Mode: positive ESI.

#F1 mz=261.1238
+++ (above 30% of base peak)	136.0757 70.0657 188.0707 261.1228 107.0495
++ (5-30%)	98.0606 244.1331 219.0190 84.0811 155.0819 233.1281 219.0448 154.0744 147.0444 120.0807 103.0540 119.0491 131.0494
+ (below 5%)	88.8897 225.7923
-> C14H16N2O3, [M+H]+: cyclo(tyrosyl-prolyl) or an isomer (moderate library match). O=C1C(Cc2ccc(O)cc2)N=C(O)C2CCCN12. Class: Organic acids and derivatives / Carboxylic acids and derivatives. Elutes at 3.0 min.
Fragment ions: 70.0657 C4H8N+ (C10H9NO3 lost); 98.0606 C5H8NO+ (C9H9NO2 lost); 107.0495 C7H7O+ (C7H10N2O2 lost); 119.0491 C8H7O+ (C6H10N2O2 lost); 136.0757 C8H10NO+ (C6H7NO2 lost); 147.0444 C9H7O2+ (C5H10N2O lost); 155.0819 C7H11N2O2+ (C7H6O lost); 233.1281 C13H17N2O2+ (CO lost); 261.1228 precursor

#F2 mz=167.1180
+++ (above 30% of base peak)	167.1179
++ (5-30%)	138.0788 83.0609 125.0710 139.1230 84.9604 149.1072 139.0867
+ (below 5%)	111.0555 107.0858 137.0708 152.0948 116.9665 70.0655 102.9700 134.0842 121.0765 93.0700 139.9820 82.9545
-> C9H15N2O+; most likely C9H14N2O as [M+H]+. No structure assigned. Estimated probability 0.95. Elutes at 2.9 min.
Fragment ions: 70.0655 C4H8N+ (C5H7NO lost); 83.0609 C4H7N2+ (C5H8O lost); 93.0700 C7H9+ (C2H6N2O lost); 107.0858 C8H11+ (CH4N2O lost); 111.0555 C5H7N2O+ (C4H8 lost); 121.0765 C7H9N2+ (C2H6O lost); 125.0710 C6H9N2O+ (C3H6 lost); 137.0708 C7H9N2O+ (C2H6 lost); 138.0788 C7H10N2O+•; 139.0867 C7H11N2O+ (C2H4 lost); 139.1230 C8H15N2+ (CO lost); 149.1072 C9H13N2+ (H2O lost); 167.1179 precursor
Candidates for C9H14N2O [M+H]+, with the chance of each: 0.25 CCC(C)c1nccnc1OC; 0.03 CCC(C)c1cnc(C)c(O)n1 (in silico); 0.03 CCC(C)c1ncc(C)[nH]c1=O (in silico); 0.69 not listed

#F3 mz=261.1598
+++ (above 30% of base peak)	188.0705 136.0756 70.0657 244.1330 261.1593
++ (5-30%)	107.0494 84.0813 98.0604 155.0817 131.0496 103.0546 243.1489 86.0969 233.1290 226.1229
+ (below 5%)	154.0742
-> Composition C15H21N2O2+; not identified further. Estimated probability 1.00. Elutes at 2.9 min.
Fragment ions: 70.0657 C4H8N+ (C11H13NO2 lost); 84.0813 C5H10N+ (C10H11NO2 lost); 86.0969 C5H12N+ (C10H9NO2 lost); 98.0604 C5H8NO+ (C10H13NO lost); 103.0546 C8H7+ (C7H14N2O2 lost); 107.0494 C7H7O+ (C8H14N2O lost); 131.0496 C9H7O+ (C6H14N2O lost); 136.0756 C8H10NO+ (C7H11NO lost); 155.0817 C7H11N2O2+ (C8H10 lost); 188.0705 C11H10NO2+ (C4H11N lost); 226.1229 C15H16NO+ (H2O + NH3 lost); 233.1290 C13H17N2O2+ (C2H4 lost); 243.1489 C15H19N2O+ (H2O lost); 244.1330 C15H18NO2+ (NH3 lost); 261.1593 precursor

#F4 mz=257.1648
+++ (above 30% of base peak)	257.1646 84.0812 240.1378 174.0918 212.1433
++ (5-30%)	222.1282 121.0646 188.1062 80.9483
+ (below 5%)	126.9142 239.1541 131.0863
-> Composition C16H21N2O+; not identified further. Estimated probability 1.00. Elutes at 2.9 min.
Fragment ions: 84.0812 C5H10N+ (C11H11NO lost); 121.0646 C8H9O+ (C8H12N2 lost); 131.0863 C10H11+ (C6H10N2O lost); 174.0918 C11H12NO+ (C5H9N lost); 188.1062 C12H14NO+ (C4H7N lost); 212.1433 C15H18N+ (CH3NO lost); 222.1282 C16H16N+ (H2O + NH3 lost); 239.1541 C16H19N2+ (H2O lost); 240.1378 C16H18NO+ (NH3 lost); 257.1646 precursor

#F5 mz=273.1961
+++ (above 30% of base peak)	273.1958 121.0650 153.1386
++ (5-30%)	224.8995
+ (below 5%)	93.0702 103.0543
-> Composition C17H25N2O+; not identified further. Estimated probability 0.99. Elutes at 2.9 min.
Fragment ions: 93.0702 C7H9+ (C10H16N2O lost); 103.0543 C8H7+ (C9H18N2O lost); 121.0650 C8H9O+ (C9H16N2 lost); 153.1386 C9H17N2+ (C8H8O lost); 273.1958 precursor

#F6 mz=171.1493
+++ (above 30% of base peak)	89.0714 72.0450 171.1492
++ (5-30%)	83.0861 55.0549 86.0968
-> C9H19N2O+; most likely C9H18N2O as [M+H]+. No structure assigned. Estimated probability 0.94. Elutes at 3.0 min.
Fragment ions: 55.0549 C4H7+ (C5H12N2O lost); 72.0450 C3H6NO+ (C6H13N lost); 83.0861 C6H11+ (C3H8N2O lost); 86.0968 C5H12N+ (C4H7NO lost); 89.0714 C3H9N2O+ (C6H10 lost); 171.1492 precursor
Candidates for C9H18N2O [M+H]+, with the chance of each: 0.38 3-Cyclohexyl-1,1-dimethylurea, CN(C)C(=O)NC1CCCCC1; 0.62 not listed

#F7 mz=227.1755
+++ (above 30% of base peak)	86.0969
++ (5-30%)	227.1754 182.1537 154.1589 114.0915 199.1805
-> Composition C12H23N2O2+; not identified further. Class: Carboxylic acids and derivatives. Estimated probability 1.00. Elutes at 2.9 min.
Fragment ions: 86.0969 C5H12N+ (C7H11NO2 lost); 114.0915 C6H12NO+ (C6H11NO lost); 154.1589 C10H20N+ (C2H3NO2 lost); 182.1537 C11H20NO+ (CH3NO lost); 199.1805 C11H23N2O+ (CO lost); 227.1754 precursor

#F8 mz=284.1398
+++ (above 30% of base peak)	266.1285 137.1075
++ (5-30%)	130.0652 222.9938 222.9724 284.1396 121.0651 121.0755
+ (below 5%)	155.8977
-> Composition C16H18N3O2+; not identified further. Estimated probability 0.95. Elutes at 3.0 min.
Fragment ions: 121.0651 C8H9O+ (C8H9N3O lost); 121.0755 C7H9N2+ (C9H9NO2 lost); 130.0652 C9H8N+ (C7H10N2O2 lost); 137.1075 C8H13N2+ (C8H5NO2 lost); 266.1285 C16H16N3O+ (H2O lost); 284.1396 precursor
Candidates for C16H17N3O2 [M+H]+, with the chance of each: 0.48 cyclo(L-Trp-L-Pro), O=C1NC(Cc2c[nH]c3ccccc23)C(=O)N2CCCC12; 0.03 Cc1nc(C)c(CC2(O)C(=O)Nc3ccccc32)nc1C (in silico); 0.49 not listed

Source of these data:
Organism or sample type: Escherichia coli
Instrument: Q Exactive HF
Preparation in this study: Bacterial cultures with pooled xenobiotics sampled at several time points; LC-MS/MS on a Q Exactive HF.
Sample: method: Q Exactive HF; time: time point 9
Project: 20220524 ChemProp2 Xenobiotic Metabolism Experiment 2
